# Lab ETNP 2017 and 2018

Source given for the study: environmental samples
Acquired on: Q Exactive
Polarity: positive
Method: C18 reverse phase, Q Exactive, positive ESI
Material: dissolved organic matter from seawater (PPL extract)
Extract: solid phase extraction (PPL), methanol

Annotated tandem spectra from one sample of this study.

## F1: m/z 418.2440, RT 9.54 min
83.049 4 C5H7O+
101.060 20 C5H9O2+
111.044 37 C6H7O2+
129.055 54 C6H9O3+
147.065 42 C6H11O4+
183.102 26 C10H15O3+
201.112 100 C10H17O4+
255.159 6 C14H23O4+
311.149 3
329.160 11
401.218 28 C20H33O8+ (loss of NH3)
Call: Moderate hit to (AA-BD)2 cylic, O=C1CCCCC(=O)OCCCCOC(=O)CCCCC(=O)OCCCCO1; C20H32O8 as [M+NH4]+. The formula is firmer than the structure.

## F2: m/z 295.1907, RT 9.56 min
85.029 22 C4H5O2+
101.023 18 C4H5O3+
121.101 14 C9H13+
133.101 18 C10H13+
137.060 12 C8H9O2+
139.112 14 C9H15O+
149.024 24 C8H5O3+
165.055 25 C9H9O3+
175.112 15 C12H15O+
179.107 11 C11H15O2+
193.123 38 C12H17O2+
221.118 100 C13H17O3+ (loss of C4H10O)
239.128 56 C13H19O4+ (loss of C4H8)
295.191 20 precursor
Call: Ion formula C17H27O4+; adduct and structure open. Estimated probability 0.99.

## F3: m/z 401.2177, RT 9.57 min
81.070 3
83.049 8 C5H7O+
101.060 35 C5H9O2+
107.086 4
109.101 3
111.044 55 C6H7O2+
119.086 4 C9H11+
129.055 79 C6H9O3+
147.065 61 C6H11O4+
183.102 34 C10H15O3+
201.112 100 C10H17O4+
255.158 6 C14H23O4+
329.161 4
383.221 3
Call: Ion formula C20H33O8+; adduct and structure open. Likely class: Carboxylic acids and derivatives. Estimated probability 1.00.

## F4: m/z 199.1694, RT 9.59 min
79.054 9 C6H7+
81.070 32 C6H9+
83.086 61 C6H11+
93.070 37 C7H9+
95.086 19 C7H11+
97.065 27 C6H9O+
97.101 16 C7H13+
107.086 37 C8H11+ (loss of C4H12O2)
109.101 17 C8H13+ (loss of C4H10O2)
111.081 18 C7H11O+ (loss of C5H12O)
111.117 26 C8H15+ (loss of C4H8O2)
121.101 27 C9H13+ (loss of C3H10O2)
149.133 100 C11H17+ (loss of CH6O2)
167.143 42 C11H19O+ (loss of CH4O)
Call: Ion formula C12H23O2+; adduct and structure open. Estimated probability 1.00.

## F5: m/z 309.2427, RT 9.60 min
81.070 25 C6H9+
93.070 21 C7H9+
95.086 25 C7H11+
99.081 29 C6H11O+
107.086 16 C8H11+
109.101 16 C8H13+
121.101 19 C9H13+
133.101 12 C10H13+
135.117 14 C10H15+
151.112 21 C10H15O+
207.102 13
277.217 100 C18H29O2+ (loss of CH4O)
291.196 17
309.243 48 precursor
Call: Ion formula C19H33O3+; adduct and structure open. Likely class: Fatty Acyls. Estimated probability 1.00.

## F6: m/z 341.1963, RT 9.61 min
81.070 3
107.086 7 C8H11+
109.101 3
139.039 8 C7H7O3+
149.096 4
153.091 12 C9H13O2+
167.107 6 C10H15O2+
195.102 92 C11H15O3+
207.102 4
209.154 100 C13H21O2+
225.112 14 C12H17O4+
227.128 37 C12H19O4+
235.097 5
305.212 5
Call: C18H29O6+; most likely C18H28O6 as [M+H]+. No structure assigned. Estimated probability 0.91.

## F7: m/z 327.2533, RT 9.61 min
81.070 36 C6H9+
85.101 72 C6H13+
91.054 85 C7H7+
93.070 29 C7H9+
95.086 43 C7H11+
113.096 82 C7H13O+
121.101 74 C9H13+
139.112 69 C9H15O+
149.096 27 C10H13O+
155.107 28 C9H15O2+
183.138 36 C11H19O2+
277.217 100 C18H29O2+ (loss of CH6O2)
295.227 45 C18H31O3+ (loss of CH4O)
309.243 43 C19H33O3+ (loss of H2O)
Call: C19H35O4+; most likely C19H34O4 as [M+H]+. No structure assigned. Likely class: Fatty Acyls. Estimated probability 0.95.

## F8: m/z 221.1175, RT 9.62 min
85.029 100 C4H5O2+
95.086 11 C7H11+
119.086 14 C9H11+
133.101 29 C10H13+ (loss of C3H4O3)
137.060 17 C8H9O2+ (loss of C5H8O)
147.117 19 C11H15+ (loss of C2H2O3)
161.096 26 C11H13O+ (loss of C2H4O2)
161.133 16
165.055 21 C9H9O3+ (loss of C4H8)
175.112 72 C12H15O+ (loss of CH2O2)
193.122 16 C12H17O2+ (loss of CO)
203.107 14 C13H15O2+ (loss of H2O)
203.180 15
221.118 72 precursor
Call: Ion formula C13H17O3+; adduct and structure open. Estimated probability 1.00. Co-elutes with F2, which gives this ion as a fragment: possibly formed in the source.

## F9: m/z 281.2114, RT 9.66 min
81.070 20 C6H9+
93.070 15 C7H9+
95.086 24 C7H11+
107.086 15 C8H11+
109.065 15 C7H9O+
121.065 20 C8H9O+
121.101 16 C9H13+
149.096 34 C10H13O+
165.091 27 C10H13O2+
207.102 61
221.154 100 C14H21O2+ (loss of C3H8O)
225.112 17
263.201 67 C17H27O2+ (loss of H2O)
281.211 53 precursor
Call: Ion formula C17H29O3+; adduct and structure open. Estimated probability 1.00.

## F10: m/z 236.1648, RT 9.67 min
83.086 24 C6H11+
86.097 4 C5H12N+
96.081 2
105.034 16 C7H5O+
109.065 6 C7H9O+
114.092 8 C6H12NO+
123.021 2
126.091 4 C7H12NO+
154.087 100 C8H12NO2+ (loss of C6H10)
163.076 15 C10H11O2+ (loss of C4H11N)
236.165 36 precursor
Call: Ion formula C14H22NO2+; adduct and structure open. Estimated probability 0.99.

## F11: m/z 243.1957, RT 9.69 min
81.070 60 C6H9+
83.086 56 C6H11+
95.086 100 C7H11+
97.101 46 C7H13+
107.086 16 C8H11+
109.101 81 C8H13+
111.081 9 C7H11O+
123.117 41 C9H15+
133.101 15 C10H13+
137.133 11 C10H17+
147.117 11 C11H15+ (loss of C3H12O3)
179.180 25 C13H23+ (loss of CH2O2 + H2O)
189.164 29 C14H21+ (loss of 3 H2O)
243.198 58 precursor
Call: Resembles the [M+H-H2O]+ spectrum of Brassylic acid (O=C(O)CCCCCCCCCCCC(=O)O, m/z 227.1642); the precursor differs by +CH4. That gives C14H27O3+. The scaffold is a hypothesis.

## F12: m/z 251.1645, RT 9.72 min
95.049 2
139.039 17 C7H7O3+
177.091 2
195.102 89 C11H15O3+ (loss of C4H8)
233.154 2
251.165 100 precursor
Call: Ion formula C15H23O3+; adduct and structure open. Estimated probability 1.00.

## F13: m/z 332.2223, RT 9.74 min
83.086 3
95.086 3
107.086 3
109.101 2
121.028 4 C7H5O2+
121.101 3
128.071 3
135.117 10 C10H15+
149.060 42 C9H9O2+
191.179 3
199.097 2
205.123 53 C13H17O2+
233.118 100 C14H17O3+ (loss of C6H13N)
332.222 22 precursor
Call: Ion formula C20H30NO3+; adduct and structure open. Likely class: Organooxygen compounds. Estimated probability 0.99.

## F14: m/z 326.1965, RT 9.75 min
95.086 7 C7H11+
97.065 6 C6H9O+
101.023 6 C4H5O3+
111.081 100 C7H11O+
119.086 7 C9H11+
125.096 5 C8H13O+
151.112 6 C10H15O+
165.091 6 C10H13O2+
179.107 15 C11H15O2+
207.102 37 C12H15O3+
223.133 5 C13H19O3+
225.112 10 C12H17O4+
309.170 5 C17H25O5+ (loss of NH3)
326.197 8 precursor
Call: C17H28NO5+; most likely C17H24O5 as [M+NH4]+. No structure assigned. Estimated probability 0.80.

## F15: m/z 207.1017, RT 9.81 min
91.054 15 C7H7+
109.065 7 C7H9O+ (loss of C5H6O2)
109.101 7 C8H13+ (loss of C4H2O3)
119.086 19 C9H11+ (loss of C3H4O3)
121.065 7 C8H9O+ (loss of C4H6O2)
133.101 15 C10H13+ (loss of C2H2O3)
137.096 9 C9H13O+ (loss of C3H2O2)
151.112 25 C10H15O+ (loss of C2O2)
161.096 17 C11H13O+ (loss of CH2O2)
165.091 42 C10H13O2+ (loss of C2H2O)
179.107 40 C11H15O2+ (loss of CO)
189.091 7 C12H13O2+ (loss of H2O)
189.164 7
207.102 100 precursor
Call: Ion formula C12H15O3+; adduct and structure open. Estimated probability 1.00. May be an in-source fragment of F14.

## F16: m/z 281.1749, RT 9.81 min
81.070 20 C6H9+
88.022 21
95.086 31 C7H11+
101.024 19 C4H5O3+
109.101 21 C8H13+
111.081 27 C7H11O+
116.053 48
123.081 27 C8H11O+
179.107 26 C11H15O2+
207.102 63 C12H15O3+ (loss of C4H10O)
221.154 20 C14H21O2+ (loss of C2H4O2)
225.112 48 C12H17O4+ (loss of C4H8)
263.165 32 C16H23O3+ (loss of H2O)
281.175 100 precursor
Call: Ion formula C16H25O4+; adduct and structure open. Estimated probability 0.99.

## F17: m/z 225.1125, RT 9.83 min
81.070 25 C6H9+
95.086 24 C7H11+
107.086 15 C8H11+
109.065 18 C7H9O+
109.101 27 C8H13+
123.117 13 C9H15+
125.096 16 C8H13O+
133.101 15 C10H13+ (loss of C2H4O4)
149.133 17
165.091 21 C10H13O2+ (loss of C2H4O2)
179.107 32 C11H15O2+ (loss of CH2O2)
189.164 16
207.102 100 C12H15O3+ (loss of H2O)
225.111 36 precursor
Call: Ion formula C12H17O4+; adduct and structure open. Estimated probability 0.99. Co-elutes with F16, which gives this ion as a fragment: possibly formed in the source.

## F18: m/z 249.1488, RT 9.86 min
85.065 91 C5H9O+
121.029 15 C7H5O2+
135.081 4
147.081 4
149.060 100 C9H9O2+
161.096 4
175.112 18 C12H15O+ (loss of C3H6O2)
189.128 5 C13H17O+ (loss of C2H4O2)
217.123 16 C14H17O2+ (loss of CH4O)
249.149 16 precursor
Call: Ion formula C15H21O3+; adduct and structure open. Estimated probability 1.00.

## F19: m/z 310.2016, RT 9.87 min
89.060 3
91.054 2
115.039 3
117.091 21 C6H13O2+
131.086 100 C10H11+
135.102 6 C6H15O3+
141.070 5 C11H9+
149.096 4 C10H13O+
191.107 2
203.107 96
237.113 6 C13H17O4+ (loss of C4H11N)
265.180 15 C16H25O3+ (loss of CH3NO)
275.201 3
293.175 4 C17H25O4+ (loss of NH3)
Call: C17H28NO4+; most likely C17H24O4 as [M+NH4]+. No structure assigned. Estimated probability 0.97.

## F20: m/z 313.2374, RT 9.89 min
81.070 12 C6H9+
93.070 10 C7H9+
95.086 11 C7H11+
97.101 8 C7H13+
99.081 18 C6H11O+
107.086 11 C8H11+
109.101 11 C8H13+
135.117 12 C10H15+
141.128 35
161.133 7 C12H17+
163.112 10 C11H15O+
169.122 18 C10H17O2+
277.217 48 C18H29O2+ (loss of 2 H2O)
295.227 100 C18H31O3+ (loss of H2O)
Call: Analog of FA 18:2;O; mass difference +15.9949, +O. Formula C18H32O4, [M+H]+. Likely change: an extra oxygen (hydroxylated or oxidized form). Treat the relationship as a lead only.
